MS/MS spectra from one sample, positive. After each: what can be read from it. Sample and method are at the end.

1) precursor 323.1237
216.1023 : 68 C13H14NO2+
259.1066 : 92 C11H17NO6+•
261.1233 : 63 C14H17N2O3+
277.1176 : 179
287.1014 : 86
291.0981 : 93 C14H15N2O5+
305.1131 : 453 C15H17N2O5+
305.1491 : 172
306.0968 : 108
323.1239 : 1000 C15H19N2O6+ (precursor)
Call: Ion formula C15H19N2O6+; adduct and structure open. Confidence 0.99. Eluted at 2.3 min.

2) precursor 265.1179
202.0869 : 44 C12H12NO2+
204.1021 : 37 C12H14NO2+
219.1167 : 53
220.0966 : 48 C12H14NO3+
221.1285 : 46 C12H17N2O2+
229.0983 : 47 C13H13N2O2+
247.1081 : 281 C13H15N2O3+
247.1444 : 127
248.0908 : 51
265.1194 : 1000 C13H17N2O4+ (precursor)
Call: Ion formula C13H17N2O4+; adduct and structure open. Confidence 0.99. Eluted at 2.3 min.

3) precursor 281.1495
122.0714 : 28
123.0794 : 55
221.0942 : 26
235.1116 : 24
245.1288 : 266 C14H17N2O2+
249.0883 : 23
263.1036 : 52
263.1393 : 237 C14H19N2O3+
264.1222 : 28
281.1505 : 1000 C14H21N2O4+ (precursor)
Call: Ion formula C14H21N2O4+; adduct and structure open. Confidence 0.99. Eluted at 2.1 min.
Chance of each structure for C14H20N2O4 [M+H]+: NCCCC(NC(Cc1ccccc1)C(=O)O)C(=O)O: 15%; 2,5-bis(propylamino)terephthalic acid, CCCNc1cc(C(=O)O)c(NCCC)cc1C(=O)O: 9%; not listed: 76%

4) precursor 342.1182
111.0443 : 507 C6H7O2+
127.0393 : 577 C6H7O3+
278.1013 : 635
306.0988 : 505 C15H16NO6+
307.0876 : 556
307.1217 : 583
324.1091 : 1000 C15H18NO7+
325.0922 : 508 C15H17O8+
325.1367 : 738
342.1182 : 583 C15H20NO8+ (precursor)
Call: Ion formula C15H20NO8+; adduct and structure open. Confidence 0.99. Eluted at 2.3 min.

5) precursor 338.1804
87.0446 : 467 C4H7O2+
98.0606 : 332 C5H8NO+
111.0444 : 205 C6H7O2+
130.0864 : 867 C6H12NO2+
146.0810 : 348 C6H12NO3+
160.0966 : 228 C7H14NO3+
306.1548 : 1000 C13H24NO7+
320.1181 : 509
321.1079 : 286
321.1441 : 230
Call: Likely formula C14H27NO8 ([M+H]+, ion C14H28NO8+). Likely class: Organooxygen compounds. Confidence 0.96. Eluted at 2.1 min.

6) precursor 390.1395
217.0865 : 351 C13H13O3+
263.0921 : 380 C14H15O5+
291.0866 : 629 C15H15O6+
309.0969 : 1000 C15H17O7+
319.0809 : 463
327.1040 : 496
337.0917 : 827 C16H17O8+
337.1285 : 341
355.1026 : 957 C16H19O9+
373.1083 : 363
Call: Likely formula C16H20O10 ([M+NH4]+, ion C16H24NO10+). Confidence 0.97. Eluted at 2.2 min.

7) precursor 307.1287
244.0972 : 45 C14H14NO3+
245.1285 : 59 C14H17N2O2+
247.1077 : 40 C13H15N2O3+
261.1228 : 80
275.1021 : 47
289.0809 : 46
289.1182 : 243 C15H17N2O4+
289.1530 : 40
290.1040 : 42 C15H16NO5+
307.1297 : 1000 C15H19N2O5+ (precursor)
Call: Ion formula C15H19N2O5+; adduct and structure open. Confidence 1.00. Eluted at 2.3 min.

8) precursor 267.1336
124.0761 : 47 C7H10NO+
138.0911 : 49 C8H12NO+
204.1019 : 46 C12H14NO2+
221.1293 : 92 C12H17N2O2+
222.1124 : 85 C12H16NO3+
231.1144 : 68 C13H15N2O2+
249.0878 : 102
249.1240 : 319 C13H17N2O3+
250.1072 : 115 C13H16NO4+
267.1348 : 1000 C13H19N2O4+ (precursor)
Call: Ion formula C13H19N2O4+; adduct and structure open. Confidence 0.95. Eluted at 2.3 min.

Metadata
Source given for the study: environmental samples
Instrument: Q Exactive
Preparation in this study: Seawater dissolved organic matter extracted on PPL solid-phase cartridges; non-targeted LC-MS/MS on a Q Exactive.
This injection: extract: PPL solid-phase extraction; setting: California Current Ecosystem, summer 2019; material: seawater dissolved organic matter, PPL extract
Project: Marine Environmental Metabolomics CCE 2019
